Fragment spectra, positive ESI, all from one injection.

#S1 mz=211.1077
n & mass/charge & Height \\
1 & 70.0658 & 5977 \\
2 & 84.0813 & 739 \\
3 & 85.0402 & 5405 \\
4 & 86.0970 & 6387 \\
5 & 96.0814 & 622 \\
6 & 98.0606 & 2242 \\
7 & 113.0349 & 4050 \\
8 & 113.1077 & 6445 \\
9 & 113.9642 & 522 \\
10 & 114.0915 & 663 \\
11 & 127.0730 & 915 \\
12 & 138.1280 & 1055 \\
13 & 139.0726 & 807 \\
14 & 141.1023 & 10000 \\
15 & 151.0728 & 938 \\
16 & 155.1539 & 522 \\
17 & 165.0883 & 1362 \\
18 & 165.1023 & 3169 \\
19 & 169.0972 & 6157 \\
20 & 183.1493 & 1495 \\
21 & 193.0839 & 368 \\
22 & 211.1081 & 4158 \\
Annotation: The ion is C10H15N2O3+. Class: Carboxylic acids and derivatives. tR 7.2 min.
Annotated peaks: 211.1081 = precursor; 169.0972 = C8H13N2O2+ (loss of C2H2O); 165.1023 = C9H13N2O+ (loss of CH2O2); 141.1023 = C7H13N2O+ (loss of C3H2O2); 114.0915 = C6H12NO+ (loss of C4H3NO2); 113.1077 = C6H13N2+ (loss of C4H2O3); 113.0349 = C4H5N2O2+ (loss of C6H10O); 98.0606 = C5H8NO+ (loss of C5H7NO2); 96.0814 = C6H10N+ (loss of C4H5NO3); 86.0970 = C5H12N+ (loss of C5H3NO3); 85.0402 = C3H5N2O+ (loss of C7H10O2); 84.0813 = C5H10N+ (loss of C5H5NO3); 70.0658 = C4H8N+ (loss of C6H7NO3)

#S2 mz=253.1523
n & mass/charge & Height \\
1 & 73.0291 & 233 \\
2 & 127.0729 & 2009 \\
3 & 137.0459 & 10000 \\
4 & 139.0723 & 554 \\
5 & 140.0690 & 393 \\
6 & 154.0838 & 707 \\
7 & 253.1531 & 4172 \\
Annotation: C11H22N2NaO3+; most likely C11H22N2O3 as [M+Na]+. No structure assigned. Class: Carboxylic acids and derivatives. Another ion of the same compound would help confirm this. tR 7.0 min.
Annotated peaks: 253.1531 = precursor; 154.0838 = C6H13NNaO2+ (loss of C5H9NO); 139.0723 = C6H12NaO2+ (loss of C5H10N2O); 127.0729 = C5H12NaO2+ (loss of C6H10N2O)

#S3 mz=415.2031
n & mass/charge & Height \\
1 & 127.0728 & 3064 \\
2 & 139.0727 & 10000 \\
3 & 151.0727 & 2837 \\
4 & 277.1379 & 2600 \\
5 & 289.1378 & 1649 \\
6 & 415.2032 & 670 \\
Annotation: Not annotated. tR 7.2 min.

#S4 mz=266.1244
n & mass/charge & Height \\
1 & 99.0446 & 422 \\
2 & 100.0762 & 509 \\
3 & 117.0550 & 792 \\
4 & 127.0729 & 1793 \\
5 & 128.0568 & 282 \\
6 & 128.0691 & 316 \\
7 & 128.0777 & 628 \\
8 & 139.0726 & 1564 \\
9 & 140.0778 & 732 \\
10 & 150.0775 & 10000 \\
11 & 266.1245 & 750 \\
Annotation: C11H16N5O3+; most likely C11H15N5O3 as [M+H]+. No structure assigned. tR 6.9 min.
Candidates for C11H15N5O3 [M+H]+, with the chance of each: N6-Methyl-deoxyadenosine, CNc1ncnc2c1ncn2C1CC(O)C(CO)O1 21%; none of these 79%
Annotated peaks: 266.1245 = precursor; 150.0775 = C6H8N5+ (loss of C5H8O3); 117.0550 = C5H9O3+ (loss of C6H7N5); 100.0762 = C5H10NO+ (loss of C6H6N4O2); 99.0446 = C5H7O2+ (loss of C6H9N5O)

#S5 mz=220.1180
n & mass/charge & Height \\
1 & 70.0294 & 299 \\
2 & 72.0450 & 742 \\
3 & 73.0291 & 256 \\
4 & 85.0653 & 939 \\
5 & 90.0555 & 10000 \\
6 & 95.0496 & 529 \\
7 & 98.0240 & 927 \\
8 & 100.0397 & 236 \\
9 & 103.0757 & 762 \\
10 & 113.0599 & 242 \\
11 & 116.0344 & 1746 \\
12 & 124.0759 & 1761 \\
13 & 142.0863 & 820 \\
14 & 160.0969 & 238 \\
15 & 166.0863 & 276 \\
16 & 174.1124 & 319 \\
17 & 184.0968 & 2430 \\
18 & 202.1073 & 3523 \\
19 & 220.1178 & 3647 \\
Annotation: C9H17NO5, seen as [M+H]+. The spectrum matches pantothenic acid, CC(C)(CO)C(O)C(=O)NCCC(=O)O (MSI level 2). Class: Organic oxygen compounds > Organooxygen compounds. tR 6.8 min.
Annotated peaks: 220.1178 = precursor; 202.1073 = C9H16NO4+ (loss of H2O); 184.0968 = C9H14NO3+ (loss of 2 H2O); 174.1124 = C8H16NO3+ (loss of CH2O2); 166.0863 = C9H12NO2+ (loss of 3 H2O); 160.0969 = C7H14NO3+ (piece *CNC(=O)C(O)C(C)(C)CO); 142.0863 = C7H12NO2+ (loss of C2H6O3); 124.0759 = C7H10NO+ (loss of C2H8O4); 116.0344 = C4H6NO3+ (piece *C(=O)NCCC(=O)O); 113.0599 = C6H9O2+ (loss of C3H9NO3); 103.0757 = C5H11O2+ (piece *C(O)C(C)(C)CO); 100.0397 = C4H6NO2+ (loss of C5H12O3); 98.0240 = C4H4NO2+ (loss of C5H14O3); 95.0496 = C6H7O+ (loss of C3H11NO4); 90.0555 = C3H8NO2+ (loss of C6H10O3); 85.0653 = C5H9O+ (loss of C4H9NO4); 73.0291 = C3H5O2+ (loss of C6H13NO3); 72.0450 = C3H6NO+ (loss of C6H12O4); 70.0294 = C3H4NO+ (loss of C6H14O4)

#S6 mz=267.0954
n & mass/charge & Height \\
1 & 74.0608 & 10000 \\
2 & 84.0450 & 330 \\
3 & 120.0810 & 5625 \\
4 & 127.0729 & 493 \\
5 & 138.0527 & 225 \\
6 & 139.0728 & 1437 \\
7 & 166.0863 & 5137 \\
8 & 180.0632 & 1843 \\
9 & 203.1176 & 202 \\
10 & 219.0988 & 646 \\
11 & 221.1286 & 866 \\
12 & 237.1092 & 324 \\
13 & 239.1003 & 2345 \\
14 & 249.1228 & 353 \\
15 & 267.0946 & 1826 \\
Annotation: C10H16N2NaO5+; most likely C10H16N2O5 as [M+Na]+. No structure assigned. Class: Carboxylic acids and derivatives. Another ion of the same compound would help confirm this. tR 6.6 min.
Annotated peaks: 267.0946 = precursor; 239.1003 = C9H16N2NaO4+ (loss of CO); 219.0988 = C8H15N2O5+ (loss of C2HNa); 180.0632 = C7H11NNaO3+ (loss of C3H5NO2); 166.0863 = C9H12NO2+ (loss of CH4NNaO3); 139.0728 = C6H12NaO2+ (loss of C4H4N2O3); 127.0729 = C5H12NaO2+ (loss of C5H4N2O3); 120.0810 = C8H10N+ (loss of C2H6NNaO5); 74.0608 = C3H8NO+ (loss of C7H8NNaO4)

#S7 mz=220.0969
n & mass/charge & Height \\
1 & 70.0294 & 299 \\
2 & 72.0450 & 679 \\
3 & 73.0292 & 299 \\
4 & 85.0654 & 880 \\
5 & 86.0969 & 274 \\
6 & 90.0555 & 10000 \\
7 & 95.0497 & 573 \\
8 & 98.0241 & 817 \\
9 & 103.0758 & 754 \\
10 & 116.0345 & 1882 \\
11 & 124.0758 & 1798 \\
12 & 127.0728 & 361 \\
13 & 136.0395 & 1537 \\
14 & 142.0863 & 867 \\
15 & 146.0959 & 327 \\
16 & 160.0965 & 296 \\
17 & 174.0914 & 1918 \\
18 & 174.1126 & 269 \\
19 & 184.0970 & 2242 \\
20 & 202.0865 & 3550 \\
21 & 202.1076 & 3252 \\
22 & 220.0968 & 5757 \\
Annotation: The ion is C12H14NO3+. tR 7.0 min.
Annotated peaks: 220.0968 = precursor; 202.0865 = C12H12NO2+ (loss of H2O); 174.0914 = C11H12NO+ (loss of CH2O2); 136.0395 = C7H6NO2+ (loss of C5H8O); 124.0758 = C7H10NO+ (loss of C5H4O2); 116.0345 = C4H6NO3+ (loss of C8H8); 98.0241 = C4H4NO2+ (loss of C8H10O); 95.0497 = C6H7O+ (loss of C6H7NO2); 90.0555 = C3H8NO2+ (loss of C9H6O); 85.0654 = C5H9O+ (loss of C7H5NO2); 72.0450 = C3H6NO+ (loss of C9H8O2)

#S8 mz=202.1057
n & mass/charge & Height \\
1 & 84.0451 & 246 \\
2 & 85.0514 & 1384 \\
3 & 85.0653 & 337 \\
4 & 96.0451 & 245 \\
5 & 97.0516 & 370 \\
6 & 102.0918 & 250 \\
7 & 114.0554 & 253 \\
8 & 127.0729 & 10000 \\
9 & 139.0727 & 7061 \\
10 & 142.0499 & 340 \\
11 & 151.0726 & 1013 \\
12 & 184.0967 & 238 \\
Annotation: No confident match or formula. tR 7.0 min.

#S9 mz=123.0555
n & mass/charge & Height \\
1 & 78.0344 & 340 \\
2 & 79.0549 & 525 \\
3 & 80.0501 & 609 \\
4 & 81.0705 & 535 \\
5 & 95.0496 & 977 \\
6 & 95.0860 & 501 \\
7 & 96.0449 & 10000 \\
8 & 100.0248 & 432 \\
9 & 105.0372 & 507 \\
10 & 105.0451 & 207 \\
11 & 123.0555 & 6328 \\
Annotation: The ion is C6H7N2O+. Class: Pyridines and derivatives. tR 7.0 min.
Annotated peaks: 123.0555 = precursor; 96.0449 = C5H6NO+ (loss of HCN); 80.0501 = C5H6N+ (loss of HNCO)

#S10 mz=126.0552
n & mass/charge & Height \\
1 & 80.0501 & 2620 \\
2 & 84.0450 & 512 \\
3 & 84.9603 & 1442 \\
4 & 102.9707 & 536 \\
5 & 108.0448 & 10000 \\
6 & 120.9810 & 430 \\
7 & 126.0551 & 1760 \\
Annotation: C6H8NO2+; most likely C6H7NO2 as [M+H]+. No structure assigned. Class: Phenols. tR 6.9 min.
Candidates for C6H7NO2 [M+H]+, with the chance of each: 4-aminobenzene-1,3-diol, Nc1ccc(O)cc1O 14%; 4-Aminocatechol, Nc1ccc(O)c(O)c1 12%; 3-aminobenzene-1,2-diol, Nc1cccc(O)c1O 7%; 2-aminobenzene-1,3-diol, Nc1c(O)cccc1O 5%; aminohydroquinone, Nc1cc(O)ccc1O 4%; none of these 58%
Annotated peaks: 126.0551 = precursor; 108.0448 = C6H6NO+ (loss of H2O); 84.0450 = C4H6NO+ (loss of C2H2O); 80.0501 = C5H6N+ (loss of CH2O2)

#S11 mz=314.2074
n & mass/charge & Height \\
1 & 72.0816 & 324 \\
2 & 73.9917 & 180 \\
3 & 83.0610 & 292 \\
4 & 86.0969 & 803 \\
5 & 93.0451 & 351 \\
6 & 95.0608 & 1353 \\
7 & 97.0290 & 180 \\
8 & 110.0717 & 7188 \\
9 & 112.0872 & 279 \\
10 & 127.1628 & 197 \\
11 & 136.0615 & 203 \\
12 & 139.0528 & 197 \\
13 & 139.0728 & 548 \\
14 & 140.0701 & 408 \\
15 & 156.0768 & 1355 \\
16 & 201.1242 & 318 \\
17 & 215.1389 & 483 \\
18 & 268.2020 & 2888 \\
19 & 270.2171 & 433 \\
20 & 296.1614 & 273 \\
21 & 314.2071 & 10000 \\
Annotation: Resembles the [M+H]+ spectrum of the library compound (CCCCCC(CC)NC(Cc1cnc[nH]1)C(=O)O, m/z 268.2020); the precursor differs by +CH2O2. Likely C15H27N3O4, observed as [M+H]+. Treat the relationship as a lead only. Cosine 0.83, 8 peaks. tR 6.7 min.
Annotated peaks: 314.2071 = precursor; 268.2020 = C14H26N3O2+ (loss of CH2O2); 156.0768 = C6H10N3O2+ (loss of C9H18O2); 112.0872 = C5H10N3+; 110.0717 = C5H8N3+; 95.0608 = C5H7N2+; 93.0451 = C5H5N2+; 83.0610 = C4H7N2+

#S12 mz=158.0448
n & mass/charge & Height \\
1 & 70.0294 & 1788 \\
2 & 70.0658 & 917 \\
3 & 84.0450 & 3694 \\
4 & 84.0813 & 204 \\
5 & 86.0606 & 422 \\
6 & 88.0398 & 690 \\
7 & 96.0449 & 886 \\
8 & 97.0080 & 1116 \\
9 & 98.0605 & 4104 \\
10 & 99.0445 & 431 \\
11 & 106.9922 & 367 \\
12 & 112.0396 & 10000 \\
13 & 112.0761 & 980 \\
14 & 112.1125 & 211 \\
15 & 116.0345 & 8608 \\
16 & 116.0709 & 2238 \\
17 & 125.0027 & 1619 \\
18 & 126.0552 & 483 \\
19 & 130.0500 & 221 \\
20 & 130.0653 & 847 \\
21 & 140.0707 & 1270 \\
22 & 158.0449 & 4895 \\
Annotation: The ion is C6H8NO4+. tR 6.5 min.
Candidates, with the chance of each: 3-hydroxy-2-(2-oxopropanoylamino)propanoic acid, CC(=O)C(=O)NC(CO)C(=O)O as [M+H-H2O]+ 8%; 2-(ethynylamino)butanedioic acid, C#CNC(CC(=O)O)C(=O)O as [M+H]+ 8%; Clavam-2-carboxylate, O=C(O)C1CN2C(=O)CC2O1 as [M+H]+ 4%; none of these 80%
Annotated peaks: 158.0449 = precursor; 116.0345 = C4H6NO3+ (loss of C2H2O); 112.0396 = C5H6NO2+ (loss of CH2O2); 99.0445 = C5H7O2+ (loss of CHNO2); 96.0449 = C5H6NO+ (loss of CH2O3); 88.0398 = C3H6NO2+ (loss of C3H2O2); 86.0606 = C4H8NO+ (loss of C2O3); 84.0450 = C4H6NO+ (loss of C2H2O3); 70.0658 = C4H8N+ (loss of C2O4); 70.0294 = C3H4NO+ (loss of C3H4O3)

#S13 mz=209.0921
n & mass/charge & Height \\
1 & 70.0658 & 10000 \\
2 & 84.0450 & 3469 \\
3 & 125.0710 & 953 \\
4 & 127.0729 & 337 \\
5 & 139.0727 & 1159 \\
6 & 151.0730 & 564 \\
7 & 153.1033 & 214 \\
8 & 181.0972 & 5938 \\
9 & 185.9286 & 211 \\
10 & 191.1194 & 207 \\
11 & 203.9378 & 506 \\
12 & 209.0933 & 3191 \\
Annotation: The ion is C10H13N2O3+. Class: Carboxylic acids and derivatives. tR 7.1 min.
Candidates, with the chance of each: 1,7-diazatricyclo[7.3.0.03,7]dodecane-2,6,8-trione, O=C1C2CCC(=O)N2C(=O)C2CCCN12 as [M+H]+ 21%; Cyclo(Pro-Glu), O=C(O)CCC1NC(=O)C2CCCN2C1=O as [M+H-H2O]+ 10%; PyroGlu-Pro, O=C1CCC(C(=O)N2CCCC2C(=O)O)N1 as [M+H-H2O]+ 6%; none of these 63%
Annotated peaks: 209.0933 = precursor; 181.0972 = C9H13N2O2+ (loss of CO); 125.0710 = C6H9N2O+ (loss of C4H4O2); 84.0450 = C4H6NO+ (loss of C6H7NO2); 70.0658 = C4H8N+ (loss of C6H5NO3)

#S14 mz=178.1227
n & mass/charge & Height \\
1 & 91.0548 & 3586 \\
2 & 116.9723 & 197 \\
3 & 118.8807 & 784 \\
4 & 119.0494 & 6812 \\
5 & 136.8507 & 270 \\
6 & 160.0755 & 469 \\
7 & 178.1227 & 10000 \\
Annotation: The ion is C11H16NO+. tR 7.2 min.
Candidates for C11H16NO [M]+, with the chance of each: [(E)-2-(4-hydroxyphenyl)ethenyl]-trimethylazanium, C[N+](C)(C)C=Cc1ccc(O)cc1 12%; trimethyl(phenacyl)azanium, C[N+](C)(C)CC(=O)c1ccccc1 10%; trimethyl-(4-methylbenzoyl)azanium, Cc1ccc(C(=O)[N+](C)(C)C)cc1 6%; (2-formylphenyl)methyl-trimethylazanium, C[N+](C)(C)Cc1ccccc1C=O 5%; none of these 67%
Annotated peaks: 178.1227 = precursor; 119.0494 = C8H7O+ (loss of C3H9N); 91.0548 = C7H7+ (loss of C4H9NO)

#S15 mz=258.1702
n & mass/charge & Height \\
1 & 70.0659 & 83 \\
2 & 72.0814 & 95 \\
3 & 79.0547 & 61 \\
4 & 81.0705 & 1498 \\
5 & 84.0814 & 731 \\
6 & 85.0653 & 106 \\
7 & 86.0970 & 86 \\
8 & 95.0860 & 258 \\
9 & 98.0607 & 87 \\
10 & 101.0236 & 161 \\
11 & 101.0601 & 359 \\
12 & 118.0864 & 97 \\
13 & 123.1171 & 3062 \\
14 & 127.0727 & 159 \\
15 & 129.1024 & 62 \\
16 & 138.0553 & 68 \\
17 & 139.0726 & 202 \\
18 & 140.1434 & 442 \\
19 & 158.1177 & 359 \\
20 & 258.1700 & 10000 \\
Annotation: C13H24NO4+; most likely C13H23NO4 as [M+H]+. No structure assigned. tR 7.2 min.
Candidates for C13H23NO4 [M+H]+, with the chance of each: 4-oxo-4-(2,2,6,6-tetramethylpiperidin-4-yl)oxybutanoic acid, CC1(C)CC(OC(=O)CCC(=O)O)CC(C)(C)N1 49%; none of these 51%
Annotated peaks: 258.1700 = precursor; 158.1177 = C8H16NO2+ (loss of C5H8O2); 140.1434 = C9H18N+ (loss of C4H6O4); 123.1171 = C9H15+ (loss of C4H9NO4); 101.0601 = C5H9O2+ (loss of C8H15NO2); 101.0236 = C4H5O3+ (loss of C9H19NO); 95.0860 = C7H11+ (loss of C6H13NO4); 84.0814 = C5H10N+ (loss of C8H14O4); 81.0705 = C6H9+ (loss of C7H15NO4)

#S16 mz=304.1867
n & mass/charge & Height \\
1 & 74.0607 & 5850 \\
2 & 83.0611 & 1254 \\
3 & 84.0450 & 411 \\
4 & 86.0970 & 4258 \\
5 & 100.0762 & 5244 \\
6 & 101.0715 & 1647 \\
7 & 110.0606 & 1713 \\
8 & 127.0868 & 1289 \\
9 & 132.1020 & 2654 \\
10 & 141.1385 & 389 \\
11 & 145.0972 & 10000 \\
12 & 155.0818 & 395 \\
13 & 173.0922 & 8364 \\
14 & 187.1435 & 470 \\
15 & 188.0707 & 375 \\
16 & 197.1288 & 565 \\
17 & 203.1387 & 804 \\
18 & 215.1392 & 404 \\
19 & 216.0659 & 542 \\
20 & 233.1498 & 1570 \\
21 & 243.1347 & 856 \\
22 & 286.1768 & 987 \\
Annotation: C13H26N3O5+; most likely C13H25N3O5 as [M+H]+. No structure assigned. Class: Polypeptides. tR 6.9 min.
Candidates for C13H25N3O5 [M+H]+, with the chance of each: Ala-Thr-Leu, CC(C)CC(NC(=O)C(NC(=O)C(C)N)C(C)O)C(=O)O 11%; Thr-Ala-Leu, CC(C)CC(NC(=O)C(C)NC(=O)C(N)C(C)O)C(=O)O 6%; Ala-Thr-Ile, CCC(C)C(NC(=O)C(NC(=O)C(C)N)C(C)O)C(=O)O 4%; none of these 79%
Annotated peaks: 286.1768 = C13H24N3O4+ (loss of H2O); 243.1347 = C11H19N2O4+ (loss of C2H7NO); 233.1498 = C10H21N2O4+ (loss of C3H5NO); 215.1392 = C10H19N2O3+ (loss of C3H7NO2); 203.1387 = C9H19N2O3+ (loss of C4H7NO2); 197.1288 = C10H17N2O2+ (loss of C3H9NO3); 173.0922 = C7H13N2O3+ (loss of C6H13NO2); 145.0972 = C6H13N2O2+ (loss of C7H13NO3); 132.1020 = C6H14NO2+ (loss of C7H12N2O3); 127.0868 = C6H11N2O+ (loss of C7H15NO4); 110.0606 = C6H8NO+ (loss of C7H18N2O4); 101.0715 = C4H9N2O+; 100.0762 = C5H10NO+; 86.0970 = C5H12N+; 84.0450 = C4H6NO+; 83.0611 = C4H7N2+; 74.0607 = C3H8NO+

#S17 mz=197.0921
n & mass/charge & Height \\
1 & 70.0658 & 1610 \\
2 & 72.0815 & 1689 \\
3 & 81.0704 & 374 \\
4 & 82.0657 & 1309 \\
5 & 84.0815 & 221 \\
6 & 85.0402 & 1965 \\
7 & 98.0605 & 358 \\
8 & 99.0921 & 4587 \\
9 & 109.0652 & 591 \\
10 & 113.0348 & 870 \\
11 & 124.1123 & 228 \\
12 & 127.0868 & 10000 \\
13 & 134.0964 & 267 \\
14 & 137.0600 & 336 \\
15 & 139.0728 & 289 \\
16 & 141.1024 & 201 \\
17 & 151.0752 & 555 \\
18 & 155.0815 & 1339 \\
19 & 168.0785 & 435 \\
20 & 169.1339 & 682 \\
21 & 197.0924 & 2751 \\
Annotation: The ion is C9H13N2O3+. tR 7.1 min.
Annotated peaks: 197.0924 = precursor; 155.0815 = C7H11N2O2+ (loss of C2H2O); 127.0868 = C6H11N2O+ (loss of C3H2O2); 113.0348 = C4H5N2O2+ (loss of C5H8O); 109.0652 = C7H9O+ (loss of C2H4N2O2); 99.0921 = C5H11N2+ (loss of C4H2O3); 85.0402 = C3H5N2O+ (loss of C6H8O2); 82.0657 = C5H8N+ (loss of C4H5NO3); 72.0815 = C4H10N+ (loss of C5H3NO3); 70.0658 = C4H8N+ (loss of C5H5NO3)

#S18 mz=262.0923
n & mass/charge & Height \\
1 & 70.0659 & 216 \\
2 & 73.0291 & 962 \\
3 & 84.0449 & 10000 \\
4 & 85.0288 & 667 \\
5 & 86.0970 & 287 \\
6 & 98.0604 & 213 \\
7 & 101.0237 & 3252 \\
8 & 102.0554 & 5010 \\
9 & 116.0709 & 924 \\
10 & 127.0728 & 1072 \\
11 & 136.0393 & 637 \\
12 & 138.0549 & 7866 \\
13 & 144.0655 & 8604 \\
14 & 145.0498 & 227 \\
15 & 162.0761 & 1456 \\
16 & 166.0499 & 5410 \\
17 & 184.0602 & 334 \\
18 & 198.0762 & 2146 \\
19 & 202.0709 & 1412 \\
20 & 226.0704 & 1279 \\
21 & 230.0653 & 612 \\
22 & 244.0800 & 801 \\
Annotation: The ion is C10H16NO7+. Class: Carboxylic acids and derivatives. tR 6.9 min.
Annotated peaks: 202.0709 = C8H12NO5+ (loss of C2H4O2); 198.0762 = C9H12NO4+ (loss of CH2O2 + H2O); 166.0499 = C8H8NO3+ (loss of C2H8O4); 162.0761 = C6H12NO4+ (loss of C4H4O3); 144.0655 = C6H10NO3+ (loss of C4H6O4); 138.0549 = C7H8NO2+ (loss of C3H8O5); 136.0393 = C7H6NO2+ (loss of C3H10O5); 116.0709 = C5H10NO2+ (loss of C5H6O5); 102.0554 = C4H8NO2+ (loss of C6H8O5); 101.0237 = C4H5O3+ (loss of C6H11NO4); 85.0288 = C4H5O2+ (loss of C6H11NO5); 84.0449 = C4H6NO+ (loss of C6H10O6); 73.0291 = C3H5O2+ (loss of C7H11NO5)

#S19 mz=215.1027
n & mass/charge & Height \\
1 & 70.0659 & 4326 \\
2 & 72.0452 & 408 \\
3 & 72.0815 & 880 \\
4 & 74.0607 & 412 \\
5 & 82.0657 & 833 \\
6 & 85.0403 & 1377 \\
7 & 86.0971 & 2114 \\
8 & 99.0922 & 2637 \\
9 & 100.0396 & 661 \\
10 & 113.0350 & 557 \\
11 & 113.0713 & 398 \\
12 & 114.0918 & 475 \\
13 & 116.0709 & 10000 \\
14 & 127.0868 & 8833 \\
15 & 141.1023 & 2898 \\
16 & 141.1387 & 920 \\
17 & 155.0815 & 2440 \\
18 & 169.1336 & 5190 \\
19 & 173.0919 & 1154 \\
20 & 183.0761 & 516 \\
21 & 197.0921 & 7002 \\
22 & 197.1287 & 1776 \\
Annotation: C9H15N2O4+; most likely C9H14N2O4 as [M+H]+. No structure assigned. Class: Carboxylic acids and derivatives. tR 7.0 min.
Annotated peaks: 197.0921 = C9H13N2O3+ (loss of H2O); 183.0761 = C8H11N2O3+ (loss of CH4O); 173.0919 = C7H13N2O3+ (loss of C2H2O); 155.0815 = C7H11N2O2+ (loss of C2H4O2); 141.1023 = C7H13N2O+ (loss of C2H2O3); 127.0868 = C6H11N2O+ (loss of C3H4O3); 116.0709 = C5H10NO2+ (loss of C4H5NO2); 114.0918 = C6H12NO+ (loss of C3H3NO3); 113.0350 = C4H5N2O2+ (loss of C5H10O2); 100.0396 = C4H6NO2+ (loss of C5H9NO2); 99.0922 = C5H11N2+ (loss of C4H4O4); 86.0971 = C5H12N+ (loss of C4H3NO4); 85.0403 = C3H5N2O+ (loss of C6H10O3); 82.0657 = C5H8N+ (loss of C4H7NO4); 74.0607 = C3H8NO+ (loss of C6H7NO3); 72.0815 = C4H10N+ (loss of C5H5NO4); 72.0452 = C3H6NO+ (loss of C6H9NO3); 70.0659 = C4H8N+ (loss of C5H7NO4)

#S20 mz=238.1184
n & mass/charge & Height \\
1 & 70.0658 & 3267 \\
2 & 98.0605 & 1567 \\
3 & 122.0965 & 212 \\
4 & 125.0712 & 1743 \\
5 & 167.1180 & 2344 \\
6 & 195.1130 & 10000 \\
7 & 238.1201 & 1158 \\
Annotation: The ion is C11H16N3O3+. tR 7.0 min.
Annotated peaks: 238.1201 = precursor; 195.1130 = C10H15N2O2+ (loss of HNCO); 167.1180 = C9H15N2O+ (loss of C2HNO2); 125.0712 = C6H9N2O+ (loss of C5H7NO2); 98.0605 = C5H8NO+ (loss of C6H8N2O2); 70.0658 = C4H8N+ (loss of C7H8N2O3)

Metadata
The study covers: Fungi, Bacteria, Eukaryota
Preparation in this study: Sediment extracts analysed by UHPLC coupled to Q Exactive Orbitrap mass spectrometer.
Run details: material: ocean sediment; method: UHPLC Q Exactive Orbitrap
Title: Ocean Sediments
